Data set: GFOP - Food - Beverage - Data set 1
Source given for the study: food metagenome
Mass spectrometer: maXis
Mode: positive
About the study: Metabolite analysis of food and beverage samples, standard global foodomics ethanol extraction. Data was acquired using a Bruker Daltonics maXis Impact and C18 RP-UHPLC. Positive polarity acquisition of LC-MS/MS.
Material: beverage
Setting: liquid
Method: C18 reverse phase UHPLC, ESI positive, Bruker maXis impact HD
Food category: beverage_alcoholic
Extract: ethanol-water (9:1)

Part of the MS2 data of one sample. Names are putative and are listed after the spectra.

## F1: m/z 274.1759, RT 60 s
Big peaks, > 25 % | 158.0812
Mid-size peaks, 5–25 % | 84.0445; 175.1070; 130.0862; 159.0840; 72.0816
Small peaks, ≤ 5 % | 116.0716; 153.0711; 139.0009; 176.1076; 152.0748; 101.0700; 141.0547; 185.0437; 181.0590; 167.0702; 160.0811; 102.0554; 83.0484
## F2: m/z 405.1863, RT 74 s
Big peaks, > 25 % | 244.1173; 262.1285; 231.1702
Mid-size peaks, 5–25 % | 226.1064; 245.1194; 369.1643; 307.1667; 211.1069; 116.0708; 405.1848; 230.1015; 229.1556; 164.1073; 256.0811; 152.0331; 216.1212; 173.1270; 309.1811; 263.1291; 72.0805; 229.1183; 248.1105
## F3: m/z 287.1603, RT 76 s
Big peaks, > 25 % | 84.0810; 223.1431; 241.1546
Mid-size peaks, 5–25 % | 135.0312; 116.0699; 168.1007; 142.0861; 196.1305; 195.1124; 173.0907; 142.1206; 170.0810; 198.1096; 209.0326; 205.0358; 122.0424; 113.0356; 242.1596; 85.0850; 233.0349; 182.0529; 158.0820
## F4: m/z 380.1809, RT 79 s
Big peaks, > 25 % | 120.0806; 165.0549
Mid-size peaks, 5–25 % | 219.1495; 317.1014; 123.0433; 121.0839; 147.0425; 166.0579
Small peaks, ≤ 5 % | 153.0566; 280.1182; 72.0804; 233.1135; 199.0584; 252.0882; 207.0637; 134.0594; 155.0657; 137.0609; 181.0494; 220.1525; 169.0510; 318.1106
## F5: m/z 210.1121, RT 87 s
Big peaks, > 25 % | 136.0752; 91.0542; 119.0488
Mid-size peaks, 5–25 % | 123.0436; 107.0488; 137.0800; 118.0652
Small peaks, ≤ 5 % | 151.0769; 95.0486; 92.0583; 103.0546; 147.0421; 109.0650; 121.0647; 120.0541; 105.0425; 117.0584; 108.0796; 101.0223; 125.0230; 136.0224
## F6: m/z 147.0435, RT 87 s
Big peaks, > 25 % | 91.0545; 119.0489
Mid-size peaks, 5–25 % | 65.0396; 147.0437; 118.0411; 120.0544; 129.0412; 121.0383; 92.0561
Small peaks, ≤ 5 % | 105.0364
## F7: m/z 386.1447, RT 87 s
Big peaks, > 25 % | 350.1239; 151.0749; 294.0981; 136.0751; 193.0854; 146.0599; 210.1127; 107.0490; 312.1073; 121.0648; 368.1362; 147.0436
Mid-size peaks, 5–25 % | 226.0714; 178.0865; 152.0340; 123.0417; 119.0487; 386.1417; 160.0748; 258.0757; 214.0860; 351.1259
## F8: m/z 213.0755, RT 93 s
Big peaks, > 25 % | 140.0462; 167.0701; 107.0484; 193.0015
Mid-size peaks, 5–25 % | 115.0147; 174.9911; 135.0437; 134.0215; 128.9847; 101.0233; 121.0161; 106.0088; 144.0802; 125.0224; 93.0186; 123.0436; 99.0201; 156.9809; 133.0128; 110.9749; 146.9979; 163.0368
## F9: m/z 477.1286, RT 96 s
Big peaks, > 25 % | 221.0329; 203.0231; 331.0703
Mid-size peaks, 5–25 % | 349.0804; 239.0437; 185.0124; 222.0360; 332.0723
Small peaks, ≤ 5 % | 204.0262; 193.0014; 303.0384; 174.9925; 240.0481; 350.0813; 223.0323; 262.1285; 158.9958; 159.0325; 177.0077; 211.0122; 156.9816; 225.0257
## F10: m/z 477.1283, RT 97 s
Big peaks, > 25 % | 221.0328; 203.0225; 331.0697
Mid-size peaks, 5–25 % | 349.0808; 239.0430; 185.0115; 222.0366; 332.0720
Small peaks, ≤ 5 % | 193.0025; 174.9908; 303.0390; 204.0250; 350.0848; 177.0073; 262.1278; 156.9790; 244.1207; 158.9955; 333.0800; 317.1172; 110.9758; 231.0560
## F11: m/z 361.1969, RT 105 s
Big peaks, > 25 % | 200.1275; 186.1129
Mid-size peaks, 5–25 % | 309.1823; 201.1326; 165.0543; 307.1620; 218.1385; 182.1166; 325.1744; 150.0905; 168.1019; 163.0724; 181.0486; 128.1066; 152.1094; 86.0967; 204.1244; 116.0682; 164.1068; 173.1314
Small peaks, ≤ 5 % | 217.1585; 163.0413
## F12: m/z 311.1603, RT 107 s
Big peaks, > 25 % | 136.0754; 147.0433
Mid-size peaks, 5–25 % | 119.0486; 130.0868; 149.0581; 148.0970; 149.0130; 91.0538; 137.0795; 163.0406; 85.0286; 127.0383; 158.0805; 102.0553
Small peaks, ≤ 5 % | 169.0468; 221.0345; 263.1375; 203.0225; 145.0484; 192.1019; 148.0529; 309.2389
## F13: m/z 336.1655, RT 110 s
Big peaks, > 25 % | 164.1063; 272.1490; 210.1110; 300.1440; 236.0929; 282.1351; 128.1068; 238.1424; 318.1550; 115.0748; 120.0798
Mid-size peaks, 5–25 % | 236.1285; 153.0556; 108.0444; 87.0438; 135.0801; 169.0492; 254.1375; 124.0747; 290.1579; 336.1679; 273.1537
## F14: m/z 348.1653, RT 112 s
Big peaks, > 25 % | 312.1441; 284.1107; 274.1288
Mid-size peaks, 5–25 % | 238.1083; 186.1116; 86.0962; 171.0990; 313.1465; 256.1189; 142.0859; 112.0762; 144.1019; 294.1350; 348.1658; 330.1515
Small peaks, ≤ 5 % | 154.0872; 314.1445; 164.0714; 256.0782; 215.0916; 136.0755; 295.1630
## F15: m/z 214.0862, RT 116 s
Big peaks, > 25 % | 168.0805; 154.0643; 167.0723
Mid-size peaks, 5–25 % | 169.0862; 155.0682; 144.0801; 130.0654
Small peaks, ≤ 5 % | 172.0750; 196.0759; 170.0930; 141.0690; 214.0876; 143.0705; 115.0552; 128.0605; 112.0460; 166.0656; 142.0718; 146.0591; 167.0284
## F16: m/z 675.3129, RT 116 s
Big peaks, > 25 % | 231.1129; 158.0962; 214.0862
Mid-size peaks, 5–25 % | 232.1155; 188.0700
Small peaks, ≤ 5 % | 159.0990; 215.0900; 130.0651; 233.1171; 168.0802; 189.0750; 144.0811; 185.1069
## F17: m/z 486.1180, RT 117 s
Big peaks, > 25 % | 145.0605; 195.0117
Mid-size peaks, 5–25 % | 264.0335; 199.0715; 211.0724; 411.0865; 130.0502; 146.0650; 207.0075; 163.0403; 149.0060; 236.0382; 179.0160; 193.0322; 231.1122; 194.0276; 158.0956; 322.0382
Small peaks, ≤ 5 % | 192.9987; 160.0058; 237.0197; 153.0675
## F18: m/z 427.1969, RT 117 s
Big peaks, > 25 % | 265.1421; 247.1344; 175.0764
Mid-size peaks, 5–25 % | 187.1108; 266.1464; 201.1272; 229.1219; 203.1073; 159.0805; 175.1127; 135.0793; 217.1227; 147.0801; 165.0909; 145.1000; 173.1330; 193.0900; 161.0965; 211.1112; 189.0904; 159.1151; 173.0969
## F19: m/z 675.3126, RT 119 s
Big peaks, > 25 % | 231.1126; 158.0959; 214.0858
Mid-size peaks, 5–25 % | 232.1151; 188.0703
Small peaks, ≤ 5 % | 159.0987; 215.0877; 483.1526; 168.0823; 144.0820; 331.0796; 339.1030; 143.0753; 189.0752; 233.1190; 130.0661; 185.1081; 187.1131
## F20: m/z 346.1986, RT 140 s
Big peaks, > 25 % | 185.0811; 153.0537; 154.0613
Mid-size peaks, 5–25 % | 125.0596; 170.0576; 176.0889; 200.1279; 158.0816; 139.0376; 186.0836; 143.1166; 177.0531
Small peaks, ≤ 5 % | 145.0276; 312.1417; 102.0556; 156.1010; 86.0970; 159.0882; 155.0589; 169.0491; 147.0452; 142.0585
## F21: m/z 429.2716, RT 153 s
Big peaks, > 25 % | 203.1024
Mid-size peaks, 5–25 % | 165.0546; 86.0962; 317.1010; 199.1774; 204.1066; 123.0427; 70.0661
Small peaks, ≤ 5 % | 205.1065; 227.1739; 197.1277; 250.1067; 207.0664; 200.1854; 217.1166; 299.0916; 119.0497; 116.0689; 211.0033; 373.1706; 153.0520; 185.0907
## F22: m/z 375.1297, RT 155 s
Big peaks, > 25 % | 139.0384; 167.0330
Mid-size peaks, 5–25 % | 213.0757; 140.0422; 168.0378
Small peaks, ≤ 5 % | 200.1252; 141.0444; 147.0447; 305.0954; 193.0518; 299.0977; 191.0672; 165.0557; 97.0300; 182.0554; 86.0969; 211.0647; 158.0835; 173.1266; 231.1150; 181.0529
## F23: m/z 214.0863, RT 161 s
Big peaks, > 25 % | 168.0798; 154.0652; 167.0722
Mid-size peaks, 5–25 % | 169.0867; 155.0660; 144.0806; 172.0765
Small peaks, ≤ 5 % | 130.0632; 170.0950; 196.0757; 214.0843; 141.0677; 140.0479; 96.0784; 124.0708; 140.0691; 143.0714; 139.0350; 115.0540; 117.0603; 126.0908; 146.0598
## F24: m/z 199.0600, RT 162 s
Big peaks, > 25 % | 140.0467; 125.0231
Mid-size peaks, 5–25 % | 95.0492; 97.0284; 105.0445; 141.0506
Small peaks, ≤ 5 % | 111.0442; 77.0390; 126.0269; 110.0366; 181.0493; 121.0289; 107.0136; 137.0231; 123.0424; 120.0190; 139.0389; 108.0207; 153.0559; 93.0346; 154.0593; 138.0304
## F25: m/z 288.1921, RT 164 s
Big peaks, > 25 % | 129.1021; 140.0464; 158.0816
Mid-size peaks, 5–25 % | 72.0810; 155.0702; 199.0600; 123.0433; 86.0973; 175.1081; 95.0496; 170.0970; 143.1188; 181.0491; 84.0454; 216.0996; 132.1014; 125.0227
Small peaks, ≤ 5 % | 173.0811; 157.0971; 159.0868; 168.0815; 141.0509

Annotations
F1 (274.1759): C12H24N3O4+; most likely C12H23N3O4 as [M+H]+. No structure assigned. Likely class: Carboxylic acids and derivatives. Estimated probability 0.94.
Fragment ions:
72.0816 = C4H10N+
84.0445 = C4H6NO+
130.0862 = C6H12NO2+
158.0812 = C7H12NO3+
175.1070 = C7H15N2O3+ loss of C5H9NO
Ranked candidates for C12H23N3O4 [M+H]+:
CCNC(=O)CCC(NC(=O)C(N)C(C)C)C(=O)O, p=0.16
CCOC(=O)C(CCC(N)=O)NC(=O)C(N)C(C)C (in silico), p=0.05
other, p=0.79
F2 (405.1863): C17H29N2O9+; most likely C17H28N2O9 as [M+H]+. No structure assigned. Likely class: Carboxylic acids and derivatives.
Fragment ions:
72.0805 = C4H10N+
116.0708 = C5H10NO2+
152.0331 = C7H6NO3+
164.1073 = C10H14NO+
211.1069 = C10H15N2O3+
226.1064 = C11H16NO4+
229.1183 = C10H17N2O4+
229.1556 = C11H21N2O3+
230.1015 = C10H16NO5+
231.1702 = C11H23N2O3+
244.1173 = C11H18NO5+
256.0811 = C11H14NO6+
262.1285 = C11H20NO6+
307.1667 = C16H23N2O4+ loss of CH6O5
309.1811 = C16H25N2O4+ loss of CH4O5
369.1643 = C17H25N2O7+ loss of 2 H2O
405.1848 = precursor
F3 (287.1603): Best ion formula, uncertain: C13H23N2O5+. Likely class: Carboxylic acids and derivatives.
Fragment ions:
84.0810 = C5H10N+
116.0699 = C5H10NO2+
135.0312 = C7H5NO2+•
142.0861 = C7H12NO2+
168.1007 = C9H14NO2+
170.0810 = C8H12NO3+
173.0907 = C7H13N2O3+
195.1124 = C10H15N2O2+ loss of C3H8O3
223.1431 = C12H19N2O2+ loss of CH2O2 + H2O
241.1546 = C12H21N2O3+ loss of CH2O2
F4 (380.1809): C18H26N3O6+; most likely C18H25N3O6 as [M+H]+. No structure assigned. Likely class: Polypeptides.
Fragment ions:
72.0804 = C4H10N+
120.0806 = C8H10N+
123.0433 = C7H7O2+
165.0549 = C9H9O3+
219.1495 = C13H19N2O+
280.1182 = C14H18NO5+
Ranked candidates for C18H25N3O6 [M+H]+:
Phe-Val-Asp, CC(C)C(NC(=O)C(N)Cc1ccccc1)C(=O)NC(CC(=O)O)C(=O)O, p=0.49
Phe-Asp-Val, CC(C)C(NC(=O)C(CC(=O)O)NC(=O)C(N)Cc1ccccc1)C(=O)O, p=0.05
other, p=0.46
F5 (210.1121): C11H15NO3, seen as [M+H]+; assigned to Tyrosine ethyl ester, CCOC(=O)C(N)Cc1ccc(O)cc1. Likely class: Carboxylic acids and derivatives. Estimated probability 0.93.
Fragment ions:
91.0542 = C7H7+ benzyl/tropylium
95.0486 = C6H7O+
107.0488 = C7H7O+ hydroxybenzyl
118.0652 = C8H8N+ loss of C3H8O3
119.0488 = C8H7O+ loss of C3H9NO2
123.0436 = C7H7O2+ loss of C4H9NO
136.0752 = C8H10NO+ tyrosine immonium
Ranked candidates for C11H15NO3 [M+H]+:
Tyrosine ethyl ester, CCOC(=O)C(N)Cc1ccc(O)cc1, p=0.93
other, p=0.07
F6 (147.0435): Ion formula C9H7O2+; adduct and structure open.
Fragment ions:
91.0545 = C7H7+ loss of C2O2
119.0489 = C8H7O+ loss of CO
147.0437 = precursor
F7 (386.1447): C17H24NO9+; most likely C17H23NO9 as [M+H]+. No structure assigned. Estimated probability 0.99.
Fragment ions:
107.0490 = C7H7O+
119.0487 = C8H7O+
121.0648 = C8H9O+
136.0751 = C8H10NO+
146.0599 = C9H8NO+
147.0436 = C9H7O2+
151.0749 = C9H11O2+
152.0340 = C7H6NO3+
160.0748 = C10H10NO+
178.0865 = C10H12NO2+
193.0854 = C11H13O3+
210.1127 = C11H16NO3+
226.0714 = C10H12NO5+
258.0757 = C14H12NO4+
294.0981 = C14H16NO6+ loss of C3H8O3
312.1073 = C14H18NO7+ loss of C3H6O2
350.1239 = C17H20NO7+ loss of 2 H2O
386.1417 = precursor
Ranked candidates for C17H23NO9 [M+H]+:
CCOC(=O)C(Cc1ccc(O)cc1)NC(=O)C1OC(O)C(O)C(O)C1O (in silico), p=0.20
other, p=0.80
F8 (213.0755): Ion formula C10H13O5+; adduct and structure open.
Fragment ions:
93.0186 = C2H5O4+
101.0233 = C4H5O3+
107.0484 = C7H7O+
123.0436 = C7H7O2+ loss of C3H6O3
125.0224 = C6H5O3+ loss of C4H8O2
133.0128 = C4H5O5+ loss of C6H8
135.0437 = C8H7O2+ loss of C2H6O3
140.0462 = C7H8O3+•
167.0701 = C9H11O3+ loss of CH2O2
F9 (477.1286): No annotation.
F10 (477.1283): No confident match or formula.
F11 (361.1969): Ion formula C16H29N2O7+; adduct and structure open.
Fragment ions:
86.0967 = C5H12N+
128.1066 = C7H14NO+
150.0905 = C9H12NO+
164.1068 = C10H14NO+
165.0543 = C9H9O3+
168.1019 = C9H14NO2+
173.1314 = C13H17+
181.0486 = C9H9O4+
182.1166 = C10H16NO2+
186.1129 = C9H16NO3+
200.1275 = C10H18NO3+
217.1585 = C15H21O+
218.1385 = C10H20NO4+
325.1744 = C16H25N2O5+ loss of 2 H2O
F12 (311.1603): C15H23N2O5+; most likely C15H22N2O5 as [M+H]+. No structure assigned. Likely class: Carboxylic acids and derivatives. Estimated probability 0.96.
Fragment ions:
85.0286 = C4H5O2+
91.0538 = C7H7+
102.0553 = C4H8NO2+
119.0486 = C8H7O+
127.0383 = C6H7O3+
130.0868 = C6H12NO2+
136.0754 = C8H10NO+
145.0484 = C6H9O4+
147.0433 = C9H7O2+
148.0970 = C6H14NO3+
158.0805 = C7H12NO3+
263.1375 = C14H19N2O3+ loss of CH4O2
F13 (336.1655): C14H26NO8+; most likely C14H25NO8 as [M+H]+. No structure assigned. Estimated probability 0.98.
Fragment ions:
87.0438 = C4H7O2+
108.0444 = C6H6NO+
115.0748 = C6H11O2+
120.0798 = C8H10N+
124.0747 = C7H10NO+
128.1068 = C7H14NO+
135.0801 = C9H11O+
164.1063 = C10H14NO+
169.0492 = C8H9O4+
210.1110 = C11H16NO3+
236.0929 = C12H14NO4+
236.1285 = C13H18NO3+
238.1424 = C13H20NO3+ loss of CH6O5
254.1375 = C13H20NO4+ loss of CH6O4
272.1490 = C13H22NO5+ loss of CH2O2 + H2O
290.1579 = C13H24NO6+ loss of CH2O2
300.1440 = C14H22NO6+ loss of 2 H2O
318.1550 = C14H24NO7+ loss of H2O
336.1679 = precursor
F14 (348.1653): Ion formula C15H26NO8+; adduct and structure open. Estimated probability 1.00.
Fragment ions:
86.0962 = C5H12N+
112.0762 = C6H10NO+
142.0859 = C7H12NO2+
144.1019 = C7H14NO2+
186.1116 = C9H16NO3+
238.1083 = C12H16NO4+
256.1189 = C12H18NO5+ loss of C3H8O3
274.1288 = C12H20NO6+ loss of C3H6O2
284.1107 = C13H18NO6+ loss of C2H8O2
294.1350 = C15H20NO5+ loss of 3 H2O
312.1441 = C15H22NO6+ loss of 2 H2O
348.1658 = precursor
F15 (214.0862): Ion formula C13H12NO2+; adduct and structure open.
Fragment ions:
130.0654 = C9H8N+ loss of C4H4O2
144.0801 = C10H10N+ loss of C3H2O2
154.0643 = C11H8N+ loss of C2H4O2
167.0723 = C12H9N+•
168.0805 = C12H10N+ loss of CH2O2
172.0750 = C11H10NO+ loss of C2H2O
196.0759 = C13H10NO+ loss of H2O
214.0876 = precursor
F16 (675.3129): No confident match or formula.
F17 (486.1180): C19H24N3O10S+; most likely C19H23N3O10S as [M+H]+. No structure assigned. Likely class: Carboxylic acids and derivatives.
Fragment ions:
130.0502 = C5H8NO3+
145.0605 = C5H9N2O3+
149.0060 = C8H5OS+
158.0956 = C11H12N+
160.0058 = C5H6NO3S+
179.0160 = C9H7O2S+
192.9987 = C5H5O8+
193.0322 = C10H9O2S+
194.0276 = C9H8NO2S+
199.0715 = C8H11N2O4+
211.0724 = C9H11N2O4+
231.1122 = C13H15N2O2+
236.0382 = C11H10NO3S+
322.0382 = C14H12NO6S+
411.0865 = C17H19N2O8S+ loss of C2H5NO2
Ranked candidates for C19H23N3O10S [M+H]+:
NC(CCC(=O)NC(CSC(=Cc1ccc(O)c(O)c1)C(=O)O)C(=O)NCC(=O)O)C(=O)O, p=0.30
NC(CCC(=O)NC(CSc1c(C=CC(=O)O)ccc(O)c1O)C(=O)NCC(=O)O)C(=O)O, p=0.18
other, p=0.52
F18 (427.1969): C21H31O9+; most likely C21H30O9 as [M+H]+. No structure assigned. Estimated probability 0.92.
Fragment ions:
135.0793 = C9H11O+
145.1000 = C11H13+
147.0801 = C10H11O+
159.0805 = C11H11O+
161.0965 = C11H13O+
165.0909 = C10H13O2+
173.0969 = C12H13O+
173.1330 = C13H17+
187.1108 = C13H15O+
189.0904 = C12H13O2+
201.1272 = C14H17O+
203.1073 = C13H15O2+
211.1112 = C15H15O+
217.1227 = C14H17O2+
229.1219 = C15H17O2+
265.1421 = C15H21O4+
F19 (675.3126): Not annotated.
F20 (346.1986): Unknown.
F21 (429.2716): C20H37N4O6+; most likely C20H36N4O6 as [M+H]+. No structure assigned.
Fragment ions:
86.0962 = C5H12N+
165.0546 = C9H9O3+
197.1277 = C10H17N2O2+
203.1024 = C8H15N2O4+
227.1739 = C12H23N2O2+
F22 (375.1297): Not annotated.
F23 (214.0863): C13H12NO2+; most likely C13H11NO2 as [M+H]+. No structure assigned. Estimated probability 0.95.
Fragment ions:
144.0806 = C10H10N+ loss of C3H2O2
154.0652 = C11H8N+ loss of C2H4O2
167.0722 = C12H9N+•
168.0798 = C12H10N+ loss of CH2O2
172.0765 = C11H10NO+ loss of C2H2O
214.0843 = precursor
F24 (199.0600): [M+H]+ of C9H10O5. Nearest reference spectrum Syringic acid, COc1cc(C(=O)O)cc(OC)c1O; the fit is partial, so an isomer is as likely.
Fragment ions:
77.0390 = C6H5+
95.0492 = C6H7O+
97.0284 = C5H5O2+
111.0442 = C6H7O2+ loss of C3H4O3
121.0289 = C7H5O2+ loss of C2H6O3
125.0231 = C6H5O3+ loss of C3H6O2
137.0231 = C7H5O3+ loss of C2H6O2
140.0467 = C7H8O3+•
181.0493 = C9H9O4+ loss of H2O
F25 (288.1921): C13H26N3O4+; most likely C13H25N3O4 as [M+H]+. No structure assigned. Likely class: Carboxylic acids and derivatives.
Fragment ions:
72.0810 = C4H10N+
86.0973 = C5H12N+
95.0496 = C6H7O+
123.0433 = C7H7O2+
125.0227 = C6H5O3+
129.1021 = C6H13N2O+
132.1014 = C6H14NO2+
140.0464 = C7H8O3+•
155.0702 = C8H11O3+
157.0971 = C7H13N2O2+
158.0816 = C7H12NO3+
170.0970 = C12H12N+
173.0811 = C8H13O4+
175.1081 = C7H15N2O3+
